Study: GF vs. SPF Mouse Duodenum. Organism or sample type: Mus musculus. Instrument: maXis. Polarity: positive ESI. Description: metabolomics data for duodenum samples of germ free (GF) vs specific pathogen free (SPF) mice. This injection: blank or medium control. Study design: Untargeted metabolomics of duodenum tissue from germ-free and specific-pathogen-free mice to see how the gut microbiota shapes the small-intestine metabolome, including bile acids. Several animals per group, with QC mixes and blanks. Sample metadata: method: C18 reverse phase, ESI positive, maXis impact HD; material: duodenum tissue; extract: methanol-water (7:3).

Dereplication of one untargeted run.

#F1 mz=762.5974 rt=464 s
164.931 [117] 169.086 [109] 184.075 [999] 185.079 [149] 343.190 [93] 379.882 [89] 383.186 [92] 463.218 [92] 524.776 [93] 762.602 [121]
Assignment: Level 3: PC 34:0 | C42H84NO8P | [M+H]+.
Peaks:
- m/z 762.602 C42H85NO8P+ (precursor)
- m/z 184.075 C12H10NO+
- m/z 169.086 C9H13O3+

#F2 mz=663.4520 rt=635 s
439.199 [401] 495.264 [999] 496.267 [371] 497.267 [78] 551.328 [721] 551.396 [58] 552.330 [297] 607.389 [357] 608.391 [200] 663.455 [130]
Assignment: Level 2: Tris(2,4-di-tert-butylphenyl)phosphate | C42H63O4P | [M+H]+ | CC(C)(C)c1ccc(OP(=O)(Oc2ccc(C(C)(C)C)cc2C(C)(C)C)Oc2ccc(C(C)(C)C)cc2C(C)(C)C)c(C(C)(C)C)c1. (Organic acids and derivatives / Organic phosphoric acids and derivatives).
Peaks:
- m/z 663.455 C42H64O4P+ (precursor)
- m/z 607.389 C38H56O4P+ (C4H8 lost)
- m/z 551.328 C34H48O4P+
- m/z 495.264 C30H40O4P+
